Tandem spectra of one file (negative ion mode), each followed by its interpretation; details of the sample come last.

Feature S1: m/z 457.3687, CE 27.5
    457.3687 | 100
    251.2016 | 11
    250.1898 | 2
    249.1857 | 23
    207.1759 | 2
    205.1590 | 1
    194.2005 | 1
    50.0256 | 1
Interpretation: The ion is C30H49O3-. Confidence 0.98.
Peak formulas, by exact mass: 457.3687: precursor | 251.2016: C16H27O2- | 249.1857: C16H25O2- | 207.1759: C14H23O-

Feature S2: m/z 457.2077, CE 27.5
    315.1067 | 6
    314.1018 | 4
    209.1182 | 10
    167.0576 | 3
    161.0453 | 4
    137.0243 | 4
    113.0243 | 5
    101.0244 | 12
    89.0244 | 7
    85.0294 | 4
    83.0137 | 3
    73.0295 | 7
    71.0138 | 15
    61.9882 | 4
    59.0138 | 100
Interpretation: The ion is C22H33O10-. Confidence 0.99.
Peak formulas, by exact mass: 209.1182: C12H17O3- | 113.0243: C5H5O3- | 101.0244: C4H5O3- | 89.0244: C3H5O3- | 73.0295: C3H5O2- | 71.0138: C3H3O2- | 59.0138: C2H3O2-
Ranked candidates for C21H32O8 [M+HCOO]-: CC(=O)OCC1OC(OC(C)C=CC2C(C)=CC(=O)CC2(C)C)C(O)C(O)C1O, p=43% | CC(=O)OC1C(OC(C)C=CC2C(C)=CC(=O)CC2(C)C)OC(CO)C(O)C1O (in silico), p=3% | other, p=54%

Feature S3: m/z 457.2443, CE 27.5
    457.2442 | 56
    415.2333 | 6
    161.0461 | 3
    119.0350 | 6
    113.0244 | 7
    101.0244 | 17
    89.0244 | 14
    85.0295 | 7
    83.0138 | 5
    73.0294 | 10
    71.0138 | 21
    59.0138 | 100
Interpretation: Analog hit: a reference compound | CC1=CC2C(CC1OC1OC(CO)C(O)C(O)C1O)C(C)CC(=O)C2C(C)C | [M+HCOO]- | delta +14.0157 | +CH2. So [M+HCOO]- of C22H36O7. Suggests one more CH2 (methylated form or homolog). The scaffold is a hypothesis. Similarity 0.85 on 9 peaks.
Peak formulas, by exact mass: 457.2442: precursor | 161.0461: C6H9O5- | 113.0244: C5H5O3- | 101.0244: C4H5O3- | 89.0244: C3H5O3- | 85.0295: C4H5O2- | 73.0294: C3H5O2- | 71.0138: C3H3O2- | 59.0138: C2H3O2-

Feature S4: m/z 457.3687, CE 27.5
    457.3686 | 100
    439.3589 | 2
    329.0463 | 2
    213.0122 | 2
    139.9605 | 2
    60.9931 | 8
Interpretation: The ion is C30H49O3-. Confidence 0.99.
Peak formulas, by exact mass: 457.3686: precursor | 439.3589: C30H47O2- (H2O lost) | 60.9931: CHO3-

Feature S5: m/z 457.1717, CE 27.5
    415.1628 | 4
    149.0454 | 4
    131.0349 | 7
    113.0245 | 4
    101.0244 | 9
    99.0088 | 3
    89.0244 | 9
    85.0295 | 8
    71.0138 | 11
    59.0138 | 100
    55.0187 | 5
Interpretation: The ion is C21H29O11-. Confidence 0.99.
Peak formulas, by exact mass: 131.0349: C5H7O4- | 113.0245: C5H5O3- | 101.0244: C4H5O3- | 89.0244: C3H5O3- | 85.0295: C4H5O2- | 71.0138: C3H3O2- | 59.0138: C2H3O2- | 55.0187: C3H3O-

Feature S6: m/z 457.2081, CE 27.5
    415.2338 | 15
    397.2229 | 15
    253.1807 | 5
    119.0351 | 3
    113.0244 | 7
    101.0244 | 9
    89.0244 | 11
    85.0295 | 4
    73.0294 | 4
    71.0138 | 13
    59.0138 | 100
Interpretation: The ion is C22H33O10-. Confidence 0.99.
Peak formulas, by exact mass: 253.1807: C15H25O3- | 113.0244: C5H5O3- | 101.0244: C4H5O3- | 89.0244: C3H5O3- | 85.0295: C4H5O2- | 73.0294: C3H5O2- | 71.0138: C3H3O2- | 59.0138: C2H3O2-
Ranked candidates for C21H32O8 [M+HCOO]-: CC(=O)OCC1OC(OC(C)C=CC2C(C)=CC(=O)CC2(C)C)C(O)C(O)C1O, p=43% | CC(=O)OC1C(OC(C)C=CC2C(C)=CC(=O)CC2(C)C)OC(CO)C(O)C1O (in silico), p=3% | other, p=54%

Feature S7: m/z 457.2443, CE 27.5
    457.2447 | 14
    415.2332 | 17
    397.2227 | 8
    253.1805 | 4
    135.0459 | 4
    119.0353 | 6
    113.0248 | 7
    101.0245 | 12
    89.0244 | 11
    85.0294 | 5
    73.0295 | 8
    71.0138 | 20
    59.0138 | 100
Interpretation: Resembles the [M+HCOO]- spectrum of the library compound (CC1=CC2C(CC1OC1OC(CO)C(O)C(O)C1O)C(C)CC(=O)C2C(C)C, m/z 443.2287); the precursor differs by +CH2. That gives C22H36O7 ([M+HCOO]-). Probably one more CH2 (methylated form or homolog); the site is not known. Treat the relationship as a lead only. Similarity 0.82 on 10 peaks.
Peak formulas, by exact mass: 457.2447: precursor | 113.0248: C5H5O3- | 101.0245: C4H5O3- | 89.0244: C3H5O3- | 85.0294: C4H5O2- | 73.0295: C3H5O2- | 71.0138: C3H3O2- | 59.0138: C2H3O2-

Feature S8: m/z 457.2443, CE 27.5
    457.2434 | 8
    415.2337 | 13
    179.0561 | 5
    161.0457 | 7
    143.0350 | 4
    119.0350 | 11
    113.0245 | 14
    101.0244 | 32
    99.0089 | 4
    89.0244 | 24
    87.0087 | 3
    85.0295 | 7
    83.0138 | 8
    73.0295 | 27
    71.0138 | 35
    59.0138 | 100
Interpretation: C23H37O9-; most likely C23H38O9 as [M-H]-. No structure assigned. Confidence 0.78.
Peak formulas, by exact mass: 457.2434: precursor | 415.2337: C21H35O8- (C2H2O lost) | 179.0561: C6H11O6- | 161.0457: C6H9O5- | 119.0350: C4H7O4- | 113.0245: C5H5O3- | 101.0244: C4H5O3- | 99.0089: C4H3O3- | 89.0244: C3H5O3- | 85.0295: C4H5O2- | 83.0138: C4H3O2- | 73.0295: C3H5O2- | 71.0138: C3H3O2- | 59.0138: C2H3O2-

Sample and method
Organism listed for the study: Adiantum capillus-veneris
Acquired on: Q Exactive
Dataset: Reference metabolome of Adiantum capillus-veneris, several tissues, redundant spectra removed
